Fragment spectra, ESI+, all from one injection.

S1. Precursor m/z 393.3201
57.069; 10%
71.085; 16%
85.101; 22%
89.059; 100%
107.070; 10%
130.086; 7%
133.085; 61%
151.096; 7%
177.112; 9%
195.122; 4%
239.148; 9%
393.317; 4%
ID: Likely formula C21H44O6 ([M+H]+, ion C21H45O6+). Retention time: 596 s.
Candidates for C21H44O6 [M+H]+, with the chance of each: 2-[2-[2-[2-(2-undecoxyethoxy)ethoxy]ethoxy]ethoxy]ethanol, CCCCCCCCCCCOCCOCCOCCOCCOCCO (43%); CCCCCCCC(C)CCOCCOCCOCCOCCOCCO (3%); CCCCCCC(C)CCCOCCOCCOCCOCCOCCO (3%); other (51%)
Peaks: 57.069 = C4H9+; 71.085 = C5H11+; 85.101 = C6H13+; 107.070 = C4H11O3+; 151.096 = C6H15O4+; 195.122 = C8H19O5+; 239.148 = C10H23O6+; 393.317 = C21H45O6+ precursor

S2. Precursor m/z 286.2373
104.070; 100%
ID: Composition C16H32NO3+; not identified further. Retention time: 601 s.
Peaks: 104.070 = C4H10NO2+

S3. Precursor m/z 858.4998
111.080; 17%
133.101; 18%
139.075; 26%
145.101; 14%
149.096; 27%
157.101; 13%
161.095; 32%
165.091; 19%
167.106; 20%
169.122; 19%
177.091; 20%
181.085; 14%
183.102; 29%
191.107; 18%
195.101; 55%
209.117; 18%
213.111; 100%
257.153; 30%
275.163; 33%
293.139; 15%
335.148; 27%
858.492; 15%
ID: Level 3: related to the [M+NH4]+ ion of pectenotoxin 2, CC1=CC(C)CC2(C)CCC(O2)C23CCC(C)(CC(O2)C2OC(C)(CC2=O)C(O)C2CCC4(CCCC(O4)C(C)C(=O)OC4CC(C5(O)OCCC(C)C5O)OC4C=C1)O2)O3, with -H2O (-18.0106 Da). (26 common, 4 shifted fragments) That gives C47H72NO13+. Treat the relationship as a lead only. Retention time: 603 s.
Peaks: 111.080 = C7H11O+; 133.101 = C10H13+; 139.075 = C8H11O2+; 145.101 = C11H13+; 149.096 = C10H13O+; 161.095 = C11H13O+; 165.091 = C10H13O2+; 167.106 = C10H15O2+; 169.122 = C10H17O2+; 177.091 = C11H13O2+; 191.107 = C12H15O2+; 195.101 = C11H15O3+; 209.117 = C12H17O3+; 213.111 = C11H17O4+; 257.153 = C17H21O2+; 275.163 = C17H23O3+; 293.139 = C19H19NO2+•; 335.148 = C18H23O6+; 858.492 = C47H72NO13+ precursor

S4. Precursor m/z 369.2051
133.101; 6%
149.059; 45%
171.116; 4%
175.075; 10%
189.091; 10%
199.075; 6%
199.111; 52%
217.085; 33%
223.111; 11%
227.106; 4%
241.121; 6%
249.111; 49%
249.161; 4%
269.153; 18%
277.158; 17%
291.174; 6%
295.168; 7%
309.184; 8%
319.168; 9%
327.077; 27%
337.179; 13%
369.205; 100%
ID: Composition C23H29O4+; not identified further. Retention time: 604 s.
Peaks: 133.101 = C10H13+; 149.059 = C9H9O2+; 171.116 = C13H15+; 175.075 = C11H11O2+; 189.091 = C12H13O2+; 199.075 = C13H11O2+; 199.111 = C14H15O+; 217.085 = C13H13O3+; 223.111 = C16H15O+; 227.106 = C15H15O2+; 241.121 = C16H17O2+; 249.111 = C14H17O4+; 269.153 = C18H21O2+; 277.158 = C20H21O+ (C3H8O3 lost); 291.174 = C21H23O+ (C2H6O3 lost); 295.168 = C20H23O2+ (C3H6O2 lost); 309.184 = C21H25O2+ (C2H4O2 lost); 319.168 = C22H23O2+ (CH6O2 lost); 337.179 = C22H25O3+ (CH4O lost); 369.205 = C23H29O4+ precursor

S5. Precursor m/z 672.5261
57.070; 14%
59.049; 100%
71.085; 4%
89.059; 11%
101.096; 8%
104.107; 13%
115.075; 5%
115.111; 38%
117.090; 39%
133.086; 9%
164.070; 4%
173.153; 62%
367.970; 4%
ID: Likely formula C34H70O11 ([M+NH4]+, ion C34H74NO11+). Retention time: 624 s.
Candidates for C34H70O11 [M+NH4]+, with the chance of each: CCCCOC(C)COC(C)COC(C)COC(C)COC(C)COC(C)COC(C)COC(C)COC(C)COC(C)CO (20%); CCCCOCC(C)OCC(C)OCC(C)OCC(C)OCC(C)OCC(C)OCC(C)OCC(C)OCC(C)OCC(C)O (in silico) (18%); other (62%)
Peaks: 57.070 = C4H9+; 59.049 = C3H7O+; 71.085 = C5H11+; 89.059 = C4H9O2+; 101.096 = C6H13O+; 115.075 = C6H11O2+; 115.111 = C7H15O+; 117.090 = C6H13O2+; 133.086 = C6H13O3+; 164.070 = C9H10NO2+; 173.153 = C10H21O2+

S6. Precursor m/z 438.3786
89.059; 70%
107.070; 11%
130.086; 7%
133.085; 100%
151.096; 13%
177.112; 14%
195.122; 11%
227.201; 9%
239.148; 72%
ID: Likely formula C23H48O6 ([M+NH4]+, ion C23H52NO6+). Retention time: 629 s.
Candidates for C23H48O6 [M+NH4]+, with the chance of each: 2-[2-[2-[2-(2-tridecoxyethoxy)ethoxy]ethoxy]ethoxy]ethanol, CCCCCCCCCCCCCOCCOCCOCCOCCOCCO (22%); CCCCCCCCCCCC(C)OCCOCCOCCOCCOCCO (in silico) (5%); other (73%)
Peaks: 107.070 = C4H11O3+; 151.096 = C6H15O4+; 195.122 = C8H19O5+; 227.201 = C14H27O2+; 239.148 = C10H23O6+

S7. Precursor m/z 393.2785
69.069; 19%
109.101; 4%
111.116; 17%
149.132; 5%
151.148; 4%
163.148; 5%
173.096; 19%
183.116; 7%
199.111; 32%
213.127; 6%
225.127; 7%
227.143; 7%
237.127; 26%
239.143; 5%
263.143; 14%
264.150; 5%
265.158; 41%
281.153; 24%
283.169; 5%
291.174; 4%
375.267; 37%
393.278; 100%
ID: Composition C27H37O2+; not identified further. Retention time: 631 s.
Peaks: 69.069 = C5H9+; 109.101 = C8H13+; 111.116 = C8H15+; 149.132 = C11H17+; 151.148 = C11H19+; 163.148 = C12H19+; 173.096 = C12H13O+; 183.116 = C14H15+; 199.111 = C14H15O+; 213.127 = C15H17O+; 225.127 = C16H17O+; 227.143 = C16H19O+; 237.127 = C17H17O+; 239.143 = C17H19O+; 263.143 = C19H19O+; 264.150 = C19H20O+•; 265.158 = C19H21O+; 281.153 = C19H21O2+; 283.169 = C19H23O2+; 375.267 = C27H35O+ (H2O lost); 393.278 = C27H37O2+ precursor

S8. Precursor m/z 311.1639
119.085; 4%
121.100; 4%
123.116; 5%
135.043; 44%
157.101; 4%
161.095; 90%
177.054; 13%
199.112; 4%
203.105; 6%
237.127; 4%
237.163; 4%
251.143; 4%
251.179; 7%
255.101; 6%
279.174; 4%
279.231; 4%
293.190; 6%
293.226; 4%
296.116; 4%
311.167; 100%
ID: Level 3: C20H22O3 | [M+H]+ | Avobenzone or isomer | COc1ccc(C(=O)CC(=O)c2ccc(C(C)(C)C)cc2)cc1. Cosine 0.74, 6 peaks. Retention time: 632 s.
Peaks: 121.100 = C9H13+; 123.116 = C9H15+; 135.043 = C8H7O2+; 161.095 = C11H13O+; 177.054 = C10H9O3+; 203.105 = C13H15O2+; 255.101 = C16H15O3+ (C4H8 lost)

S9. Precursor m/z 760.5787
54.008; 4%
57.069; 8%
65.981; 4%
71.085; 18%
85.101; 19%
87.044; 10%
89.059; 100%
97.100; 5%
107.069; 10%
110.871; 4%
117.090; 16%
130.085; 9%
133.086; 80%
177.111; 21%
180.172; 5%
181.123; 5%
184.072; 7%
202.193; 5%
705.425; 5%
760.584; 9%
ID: Likely formula C38H78O13 ([M+NH4]+, ion C38H82NO13+). Likely class: Organooxygen compounds. Retention time: 642 s.
Candidates for C38H78O13 [M+NH4]+, with the chance of each: CCCCCCCCCCCCCCOCCOCCOCCOCCOCCOCCOCCOCCOCCOCCOCCOCCO (30%); other (70%)
Peaks: 57.069 = C4H9+; 71.085 = C5H11+; 85.101 = C6H13+; 87.044 = C4H7O2+; 89.059 = C4H9O2+; 97.100 = C7H13+; 107.069 = C4H11O3+; 117.090 = C6H13O2+; 133.086 = C6H13O3+; 177.111 = C8H17O4+

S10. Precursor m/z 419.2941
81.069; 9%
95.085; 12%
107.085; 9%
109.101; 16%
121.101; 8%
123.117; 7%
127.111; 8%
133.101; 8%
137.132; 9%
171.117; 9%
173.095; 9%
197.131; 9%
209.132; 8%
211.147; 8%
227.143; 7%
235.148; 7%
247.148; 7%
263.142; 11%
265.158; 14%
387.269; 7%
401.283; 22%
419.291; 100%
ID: Precursor ion composition C29H39O2+; no structure assigned. Retention time: 656 s.
Peaks: 81.069 = C6H9+; 95.085 = C7H11+; 107.085 = C8H11+; 109.101 = C8H13+; 121.101 = C9H13+; 123.117 = C9H15+; 127.111 = C8H15O+; 133.101 = C10H13+; 137.132 = C10H17+; 171.117 = C13H15+; 173.095 = C12H13O+; 197.131 = C15H17+; 209.132 = C16H17+; 211.147 = C16H19+; 227.143 = C16H19O+; 263.142 = C19H19O+; 265.158 = C19H21O+; 401.283 = C29H37O+ (H2O lost); 419.291 = C29H39O2+ precursor

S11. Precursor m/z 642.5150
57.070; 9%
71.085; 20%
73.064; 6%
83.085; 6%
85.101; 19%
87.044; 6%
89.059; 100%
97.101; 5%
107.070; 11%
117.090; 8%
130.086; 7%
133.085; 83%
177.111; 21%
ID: Composition C33H72NO10+; not identified further. Retention time: 659 s.
Peaks: 57.070 = C4H9+; 71.085 = C5H11+; 73.064 = C4H9O+; 83.085 = C6H11+; 85.101 = C6H13+; 87.044 = C4H7O2+; 89.059 = C4H9O2+; 97.101 = C7H13+; 107.070 = C4H11O3+; 117.090 = C6H13O2+; 133.085 = C6H13O3+; 177.111 = C8H17O4+

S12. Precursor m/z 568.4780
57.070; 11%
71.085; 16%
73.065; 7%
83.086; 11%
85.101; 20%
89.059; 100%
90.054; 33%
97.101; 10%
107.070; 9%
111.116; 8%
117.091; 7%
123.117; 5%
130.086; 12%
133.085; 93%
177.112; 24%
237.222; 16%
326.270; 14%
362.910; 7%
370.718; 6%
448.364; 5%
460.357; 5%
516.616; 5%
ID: Composition C30H66NO8+; not identified further. Likely class: Organooxygen compounds. Retention time: 676 s.
Peaks: 57.070 = C4H9+; 71.085 = C5H11+; 73.065 = C4H9O+; 83.086 = C6H11+; 85.101 = C6H13+; 97.101 = C7H13+; 107.070 = C4H11O3+; 111.116 = C8H15+; 117.091 = C6H13O2+; 123.117 = C9H15+

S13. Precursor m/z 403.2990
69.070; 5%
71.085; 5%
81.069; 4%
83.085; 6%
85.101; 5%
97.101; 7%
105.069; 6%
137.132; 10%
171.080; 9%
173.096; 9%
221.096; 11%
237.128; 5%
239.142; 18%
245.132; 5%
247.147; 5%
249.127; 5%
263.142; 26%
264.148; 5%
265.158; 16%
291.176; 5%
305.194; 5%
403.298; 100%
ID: Formula only (level 4): ion C29H39O+; adduct uncertain. Retention time: 705 s.
Peaks: 69.070 = C5H9+; 71.085 = C5H11+; 81.069 = C6H9+; 83.085 = C6H11+; 85.101 = C6H13+; 97.101 = C7H13+; 105.069 = C8H9+; 137.132 = C10H17+; 171.080 = C12H11O+; 173.096 = C12H13O+; 221.096 = C16H13O+; 239.142 = C17H19O+; 245.132 = C19H17+; 247.147 = C19H19+; 249.127 = C18H17O+; 263.142 = C19H19O+; 265.158 = C19H21O+; 403.298 = C29H39O+ precursor

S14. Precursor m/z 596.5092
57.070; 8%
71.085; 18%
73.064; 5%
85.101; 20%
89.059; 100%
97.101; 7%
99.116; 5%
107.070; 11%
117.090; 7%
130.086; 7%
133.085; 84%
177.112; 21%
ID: Likely formula C32H66O8 ([M+NH4]+, ion C32H70NO8+). Retention time: 709 s.
Candidates for C32H66O8 [M+NH4]+, with the chance of each: CCCCCCCCCCCCCCCCCCOCCOCCOCCOCCOCCOCCOCCO (51%); other (49%)
Peaks: 57.070 = C4H9+; 71.085 = C5H11+; 73.064 = C4H9O+; 85.101 = C6H13+; 97.101 = C7H13+; 99.116 = C7H15+; 107.070 = C4H11O3+; 117.090 = C6H13O2+

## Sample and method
Source given for the study: environmental samples
Acquired on: LTQ Orbitrap Elite
Extract: PPL solid-phase extraction
Method: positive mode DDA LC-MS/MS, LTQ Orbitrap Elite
Material: seawater dissolved organic matter
Setting: coastal pier, diel sampling
Dataset: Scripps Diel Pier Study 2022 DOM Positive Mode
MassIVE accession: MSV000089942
